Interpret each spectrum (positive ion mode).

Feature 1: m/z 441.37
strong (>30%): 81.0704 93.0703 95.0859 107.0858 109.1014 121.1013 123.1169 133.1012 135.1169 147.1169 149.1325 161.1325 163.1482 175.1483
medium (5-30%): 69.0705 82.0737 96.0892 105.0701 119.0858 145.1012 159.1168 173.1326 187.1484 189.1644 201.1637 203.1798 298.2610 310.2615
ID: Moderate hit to 22-Hydoxy-2-hopen-1-one, CC(C)(O)C1CCC2(C)C1CCC1(C)C2CCC2C3(C)C(=O)C=CC(C)(C)C3CCC21C; C30H48O2 as [M+H]+. The formula is firmer than the structure. RT 481 s.
Peak formulas, by exact mass: 203.1798 C15H23+; 201.1637 C15H21+; 189.1644 C14H21+; 187.1484 C14H19+; 119.0858 C9H11+; 109.1014 C8H13+; 107.0858 C8H11+; 105.0701 C8H9+; 95.0859 C7H11+; 93.0703 C7H9+; 81.0704 C6H9+; 69.0705 C5H9+

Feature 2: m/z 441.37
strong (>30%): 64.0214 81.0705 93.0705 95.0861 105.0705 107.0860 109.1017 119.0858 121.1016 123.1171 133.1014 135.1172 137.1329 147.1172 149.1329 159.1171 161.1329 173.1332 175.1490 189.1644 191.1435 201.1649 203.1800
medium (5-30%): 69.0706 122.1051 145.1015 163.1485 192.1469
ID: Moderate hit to 22-Hydoxy-2-hopen-1-one, CC(C)(O)C1CCC2(C)C1CCC1(C)C2CCC2C3(C)C(=O)C=CC(C)(C)C3CCC21C; C30H48O2 as [M+H]+. The formula is firmer than the structure. RT 457 s.
Peak formulas, by exact mass: 203.1800 C15H23+; 201.1649 C15H21+; 189.1644 C14H21+; 137.1329 C10H17+; 119.0858 C9H11+; 109.1017 C8H13+; 107.0860 C8H11+; 105.0705 C8H9+; 95.0861 C7H11+; 93.0705 C7H9+; 81.0705 C6H9+; 69.0706 C5H9+

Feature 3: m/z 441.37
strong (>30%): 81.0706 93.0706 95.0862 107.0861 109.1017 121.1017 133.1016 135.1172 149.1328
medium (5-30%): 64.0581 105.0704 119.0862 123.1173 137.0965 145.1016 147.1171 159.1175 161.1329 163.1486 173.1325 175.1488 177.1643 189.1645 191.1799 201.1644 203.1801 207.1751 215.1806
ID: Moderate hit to 22-Hydoxy-2-hopen-1-one, CC(C)(O)C1CCC2(C)C1CCC1(C)C2CCC2C3(C)C(=O)C=CC(C)(C)C3CCC21C; C30H48O2 as [M+H]+. The formula is firmer than the structure. RT 483 s.
Peak formulas, by exact mass: 215.1806 C16H23+; 203.1801 C15H23+; 201.1644 C15H21+; 191.1799 C14H23+; 189.1645 C14H21+; 177.1643 C13H21+; 137.0965 C9H13O+; 119.0862 C9H11+; 109.1017 C8H13+; 107.0861 C8H11+; 105.0704 C8H9+; 95.0862 C7H11+; 93.0706 C7H9+; 81.0706 C6H9+

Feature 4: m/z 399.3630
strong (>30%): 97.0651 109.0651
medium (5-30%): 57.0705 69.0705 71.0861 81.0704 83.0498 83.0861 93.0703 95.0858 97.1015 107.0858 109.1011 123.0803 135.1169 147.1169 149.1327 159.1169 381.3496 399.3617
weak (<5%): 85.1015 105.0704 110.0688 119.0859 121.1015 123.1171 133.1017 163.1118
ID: C28H46O, [M+H]+: Brassicasterol or an isomer (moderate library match). C1CC2C3CC=C4CC(O)CCC4(C)C3CCC2(C)C1C(C)C=CC(C)C(C)C. Belongs to Lipids and lipid-like molecules > Steroids and steroid derivatives. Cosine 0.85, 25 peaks. RT 579 s.
Peak formulas, by exact mass: 399.3617 C28H47O+ (precursor); 163.1118 C11H15O+; 123.0803 C8H11O+; 109.0651 C7H9O+; 107.0858 C8H11+; 97.1015 C7H13+; 97.0651 C6H9O+; 95.0858 C7H11+; 85.1015 C6H13+; 83.0498 C5H7O+; 81.0704 C6H9+; 71.0861 C5H11+

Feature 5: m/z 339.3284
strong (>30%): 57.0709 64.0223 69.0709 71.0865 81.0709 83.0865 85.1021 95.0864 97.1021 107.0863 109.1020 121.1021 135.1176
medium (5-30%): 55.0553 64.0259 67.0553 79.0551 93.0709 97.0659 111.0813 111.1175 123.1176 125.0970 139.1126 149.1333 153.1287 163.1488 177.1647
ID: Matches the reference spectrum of FA 22:1: C22H42O2, ion [M+H]+. Double-bond position and branching are not determined. Compound class: fatty acid. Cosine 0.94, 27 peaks. RT 458 s.
Peak formulas, by exact mass: 139.1126 C9H15O+; 125.0970 C8H13O+; 111.1175 C8H15+; 111.0813 C7H11O+; 109.1020 C8H13+; 107.0863 C8H11+; 97.1021 C7H13+; 97.0659 C6H9O+; 95.0864 C7H11+; 93.0709 C7H9+; 85.1021 C6H13+; 83.0865 C6H11+; 81.0709 C6H9+; 79.0551 C6H7+; 71.0865 C5H11+; 69.0709 C5H9+; 67.0553 C5H7+; 57.0709 C4H9+; 55.0553 C4H7+

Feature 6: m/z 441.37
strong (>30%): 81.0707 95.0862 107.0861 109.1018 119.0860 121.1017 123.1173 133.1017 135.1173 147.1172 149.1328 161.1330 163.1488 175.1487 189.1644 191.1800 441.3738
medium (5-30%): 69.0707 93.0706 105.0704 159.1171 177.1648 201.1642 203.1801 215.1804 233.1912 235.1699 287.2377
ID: 22-Hydoxy-2-hopen-1-one, C30H48O2, [M+H]+, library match (level 2). SMILES CC(C)(O)C1CCC2(C)C1CCC1(C)C2CCC2C3(C)C(=O)C=CC(C)(C)C3CCC21C Could also be 11-oxo-alpha-amyrin (CC1CCC2(C)CCC3(C)C(=CC(=O)C4C5(C)CCC(O)C(C)(C)C5CCC43C)C2C1C). RT 495 s.
Peak formulas, by exact mass: 441.3738 C30H49O2+ (precursor); 233.1912 C16H25O+; 215.1804 C16H23+; 203.1801 C15H23+; 201.1642 C15H21+; 191.1800 C14H23+; 189.1644 C14H21+; 177.1648 C13H21+; 119.0860 C9H11+; 109.1018 C8H13+; 107.0861 C8H11+; 105.0704 C8H9+; 95.0862 C7H11+; 93.0706 C7H9+; 81.0707 C6H9+; 69.0707 C5H9+

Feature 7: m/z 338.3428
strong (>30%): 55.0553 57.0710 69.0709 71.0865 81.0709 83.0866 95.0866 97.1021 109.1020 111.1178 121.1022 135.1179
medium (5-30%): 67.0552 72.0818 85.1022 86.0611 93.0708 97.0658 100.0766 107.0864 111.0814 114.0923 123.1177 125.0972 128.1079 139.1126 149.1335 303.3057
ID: FA 22:1 amide, C22H43NO, [M+H]+ (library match). Belongs to fatty acid amide. RT 506 s.
Peak formulas, by exact mass: 139.1126 C9H15O+; 128.1079 C7H14NO+; 125.0972 C8H13O+; 114.0923 C6H12NO+; 111.1178 C8H15+; 111.0814 C7H11O+; 109.1020 C8H13+; 107.0864 C8H11+; 100.0766 C5H10NO+; 97.1021 C7H13+; 97.0658 C6H9O+; 95.0866 C7H11+; 93.0708 C7H9+; 86.0611 C4H8NO+; 85.1022 C6H13+; 83.0866 C6H11+; 81.0709 C6H9+; 71.0865 C5H11+; 69.0709 C5H9+; 67.0552 C5H7+; 57.0710 C4H9+; 55.0553 C4H7+

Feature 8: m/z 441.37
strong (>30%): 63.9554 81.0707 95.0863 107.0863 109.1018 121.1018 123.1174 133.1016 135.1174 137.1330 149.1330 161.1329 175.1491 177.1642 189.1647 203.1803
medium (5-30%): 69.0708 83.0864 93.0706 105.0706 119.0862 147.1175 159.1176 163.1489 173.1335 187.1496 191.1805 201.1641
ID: C30H48O2, [M+H]+: 22-Hydoxy-2-hopen-1-one or an isomer (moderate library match). CC(C)(O)C1CCC2(C)C1CCC1(C)C2CCC2C3(C)C(=O)C=CC(C)(C)C3CCC21C. RT 448 s.
Peak formulas, by exact mass: 203.1803 C15H23+; 201.1641 C15H21+; 191.1805 C14H23+; 189.1647 C14H21+; 187.1496 C14H19+; 177.1642 C13H21+; 137.1330 C10H17+; 119.0862 C9H11+; 109.1018 C8H13+; 107.0863 C8H11+; 105.0706 C8H9+; 95.0863 C7H11+; 93.0706 C7H9+; 83.0864 C6H11+; 81.0707 C6H9+; 69.0708 C5H9+

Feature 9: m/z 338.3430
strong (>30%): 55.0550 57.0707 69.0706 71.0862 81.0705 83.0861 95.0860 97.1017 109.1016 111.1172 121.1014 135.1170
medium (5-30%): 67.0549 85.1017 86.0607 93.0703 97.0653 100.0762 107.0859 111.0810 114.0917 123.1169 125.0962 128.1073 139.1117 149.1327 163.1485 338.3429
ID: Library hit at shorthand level: FA 22:1 amide | C22H43NO | [M+H]+. Compound class: fatty acid amide. RT 509 s.
Peak formulas, by exact mass: 338.3429 C22H44NO+ (precursor); 139.1117 C9H15O+; 128.1073 C7H14NO+; 125.0962 C8H13O+; 114.0917 C6H12NO+; 111.1172 C8H15+; 111.0810 C7H11O+; 109.1016 C8H13+; 107.0859 C8H11+; 100.0762 C5H10NO+; 97.1017 C7H13+; 97.0653 C6H9O+; 95.0860 C7H11+; 93.0703 C7H9+; 86.0607 C4H8NO+; 85.1017 C6H13+; 83.0861 C6H11+; 81.0705 C6H9+; 71.0862 C5H11+; 69.0706 C5H9+; 67.0549 C5H7+; 57.0707 C4H9+; 55.0550 C4H7+

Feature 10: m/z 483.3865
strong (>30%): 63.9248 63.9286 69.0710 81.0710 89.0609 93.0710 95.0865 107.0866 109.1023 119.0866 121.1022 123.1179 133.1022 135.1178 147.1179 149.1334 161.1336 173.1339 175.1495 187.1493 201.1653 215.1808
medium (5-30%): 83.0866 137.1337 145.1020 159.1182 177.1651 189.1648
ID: C32H50O3, [M+H]+: C=C(C)C1CCC2(COC(C)=O)CCC3(C)C(CCC4C5(C)CCC(=O)C(C)(C)C5CCC43C)C12 or an isomer (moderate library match). (Lipids and lipid-like molecules / Prenol lipids). RT 460 s.
Peak formulas, by exact mass: 215.1808 C16H23+; 201.1653 C15H21+; 189.1648 C14H21+; 187.1493 C14H19+; 177.1651 C13H21+; 137.1337 C10H17+; 119.0866 C9H11+; 109.1023 C8H13+; 107.0866 C8H11+; 95.0865 C7H11+; 93.0710 C7H9+; 83.0866 C6H11+; 81.0710 C6H9+; 69.0710 C5H9+

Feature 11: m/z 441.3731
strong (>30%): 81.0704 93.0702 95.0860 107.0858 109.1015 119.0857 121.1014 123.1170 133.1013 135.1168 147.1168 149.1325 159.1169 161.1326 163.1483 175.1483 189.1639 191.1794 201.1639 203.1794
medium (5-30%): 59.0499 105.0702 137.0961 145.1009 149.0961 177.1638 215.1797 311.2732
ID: C30H48O2, seen as [M+H]+. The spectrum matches 22-Hydoxy-2-hopen-1-one, CC(C)(O)C1CCC2(C)C1CCC1(C)C2CCC2C3(C)C(=O)C=CC(C)(C)C3CCC21C (MSI level 2). RT 502 s.
Peak formulas, by exact mass: 215.1797 C16H23+; 203.1794 C15H23+; 201.1639 C15H21+; 191.1794 C14H23+; 189.1639 C14H21+; 177.1638 C13H21+; 149.0961 C10H13O+; 137.0961 C9H13O+; 119.0857 C9H11+; 109.1015 C8H13+; 107.0858 C8H11+; 105.0702 C8H9+; 95.0860 C7H11+; 93.0702 C7H9+; 81.0704 C6H9+; 59.0499 C3H7O+

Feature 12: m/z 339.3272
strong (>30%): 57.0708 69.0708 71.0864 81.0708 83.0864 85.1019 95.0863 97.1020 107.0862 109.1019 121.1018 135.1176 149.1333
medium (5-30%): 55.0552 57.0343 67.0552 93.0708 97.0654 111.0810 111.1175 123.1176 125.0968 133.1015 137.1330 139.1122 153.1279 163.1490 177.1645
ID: [M+H]+ of FA 22:1, C22H42O2; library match, given at the level the spectrum supports. Double-bond position and branching are not determined. Compound class: fatty acid. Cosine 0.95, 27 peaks. RT 455 s.
Peak formulas, by exact mass: 139.1122 C9H15O+; 125.0968 C8H13O+; 111.1175 C8H15+; 111.0810 C7H11O+; 109.1019 C8H13+; 107.0862 C8H11+; 97.1020 C7H13+; 97.0654 C6H9O+; 95.0863 C7H11+; 93.0708 C7H9+; 85.1019 C6H13+; 83.0864 C6H11+; 81.0708 C6H9+; 71.0864 C5H11+; 69.0708 C5H9+; 67.0552 C5H7+; 57.0708 C4H9+; 57.0343 C3H5O+; 55.0552 C4H7+

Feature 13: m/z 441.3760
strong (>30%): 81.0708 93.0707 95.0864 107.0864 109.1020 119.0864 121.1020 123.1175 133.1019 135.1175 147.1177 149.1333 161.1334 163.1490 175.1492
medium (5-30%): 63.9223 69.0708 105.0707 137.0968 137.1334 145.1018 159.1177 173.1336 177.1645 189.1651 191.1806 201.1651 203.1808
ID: Putatively 22-Hydoxy-2-hopen-1-one (C30H48O2, [M+H]+): CC(C)(O)C1CCC2(C)C1CCC1(C)C2CCC2C3(C)C(=O)C=CC(C)(C)C3CCC21C Stereochemistry is not determined. RT 491 s.
Peak formulas, by exact mass: 203.1808 C15H23+; 201.1651 C15H21+; 191.1806 C14H23+; 189.1651 C14H21+; 177.1645 C13H21+; 137.1334 C10H17+; 137.0968 C9H13O+; 119.0864 C9H11+; 109.1020 C8H13+; 107.0864 C8H11+; 105.0707 C8H9+; 95.0864 C7H11+; 93.0707 C7H9+; 81.0708 C6H9+; 69.0708 C5H9+

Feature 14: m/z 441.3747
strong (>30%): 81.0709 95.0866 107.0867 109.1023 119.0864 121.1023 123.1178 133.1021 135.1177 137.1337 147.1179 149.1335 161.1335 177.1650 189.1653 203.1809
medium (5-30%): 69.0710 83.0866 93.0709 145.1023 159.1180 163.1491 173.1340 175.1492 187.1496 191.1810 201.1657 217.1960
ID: Level 2: 22-Hydoxy-2-hopen-1-one | C30H48O2 | [M+H]+ | CC(C)(O)C1CCC2(C)C1CCC1(C)C2CCC2C3(C)C(=O)C=CC(C)(C)C3CCC21C The spectrum does not separate it from Soyaspongenol C (CC1(C)C=CC2(C)CCC3(C)C(=CCC4C5(C)CCC(O)C(C)(CO)C5CCC43C)C2C1). RT 454 s.
Peak formulas, by exact mass: 217.1960 C16H25+; 203.1809 C15H23+; 191.1810 C14H23+; 189.1653 C14H21+; 187.1496 C14H19+; 177.1650 C13H21+; 137.1337 C10H17+; 119.0864 C9H11+; 109.1023 C8H13+; 107.0867 C8H11+; 95.0866 C7H11+; 93.0709 C7H9+; 83.0866 C6H11+; 81.0709 C6H9+; 69.0710 C5H9+

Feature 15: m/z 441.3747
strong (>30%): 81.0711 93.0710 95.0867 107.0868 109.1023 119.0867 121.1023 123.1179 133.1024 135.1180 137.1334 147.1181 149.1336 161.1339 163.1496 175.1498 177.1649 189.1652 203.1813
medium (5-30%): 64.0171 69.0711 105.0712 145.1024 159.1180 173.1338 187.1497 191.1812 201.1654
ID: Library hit: 22-Hydoxy-2-hopen-1-one; C30H48O2; [M+H]+; CC(C)(O)C1CCC2(C)C1CCC1(C)C2CCC2C3(C)C(=O)C=CC(C)(C)C3CCC21C. RT 451 s.
Peak formulas, by exact mass: 201.1654 C15H21+; 189.1652 C14H21+; 187.1497 C14H19+; 177.1649 C13H21+; 137.1334 C10H17+; 119.0867 C9H11+; 109.1023 C8H13+; 107.0868 C8H11+; 105.0712 C8H9+; 95.0867 C7H11+; 93.0710 C7H9+; 81.0711 C6H9+; 69.0711 C5H9+

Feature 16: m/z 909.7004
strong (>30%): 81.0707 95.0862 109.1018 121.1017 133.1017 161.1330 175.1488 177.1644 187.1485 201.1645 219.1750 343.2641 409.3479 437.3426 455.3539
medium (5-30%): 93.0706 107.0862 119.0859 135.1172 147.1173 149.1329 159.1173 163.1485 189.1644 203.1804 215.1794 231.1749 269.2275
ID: C30H46O3, [2M+H]+: CC(=CCCC(C)C1CCC2(C)C3=CCC4C(C)(C)C(=O)CCC4(C)C3CCC12C)C(=O)O or an isomer (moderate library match). Belongs to Lipids and lipid-like molecules > Prenol lipids. RT 467 s.
Peak formulas, by exact mass: 455.3539 C30H47O3+; 437.3426 C30H45O2+; 409.3479 C29H45O+; 219.1750 C15H23O+; 203.1804 C15H23+; 201.1645 C15H21+; 189.1644 C14H21+; 187.1485 C14H19+; 177.1644 C13H21+; 119.0859 C9H11+; 109.1018 C8H13+; 107.0862 C8H11+; 95.0862 C7H11+; 93.0706 C7H9+; 81.0707 C6H9+

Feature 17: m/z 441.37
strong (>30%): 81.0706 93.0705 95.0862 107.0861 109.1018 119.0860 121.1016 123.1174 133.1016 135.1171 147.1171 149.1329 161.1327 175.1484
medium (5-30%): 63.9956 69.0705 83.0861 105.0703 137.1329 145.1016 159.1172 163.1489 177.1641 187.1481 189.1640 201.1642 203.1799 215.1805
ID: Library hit: 22-Hydoxy-2-hopen-1-one; C30H48O2; [M+H]+; C1CC2(C)C(CCC3C4(C)C(=O)C=CC(C)(C)C4CCC32C)C2(C)CCC(C(C)(C)O)C12. RT 487 s.
Peak formulas, by exact mass: 215.1805 C16H23+; 203.1799 C15H23+; 201.1642 C15H21+; 189.1640 C14H21+; 187.1481 C14H19+; 177.1641 C13H21+; 137.1329 C10H17+; 119.0860 C9H11+; 109.1018 C8H13+; 107.0861 C8H11+; 105.0703 C8H9+; 95.0862 C7H11+; 93.0705 C7H9+; 83.0861 C6H11+; 81.0706 C6H9+; 69.0705 C5H9+

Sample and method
Source: Euphorbiaceae
Instrument: Q-Exactive Plus
Preparation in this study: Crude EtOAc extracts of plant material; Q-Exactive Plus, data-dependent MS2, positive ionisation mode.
Run details: extract: ethyl acetate; setting: New Caledonia; method: Q-Exactive Plus, ddMS2, positive mode; material: plant crude extract
Data set: New Caledonian Euphorbiaceae part1
MassIVE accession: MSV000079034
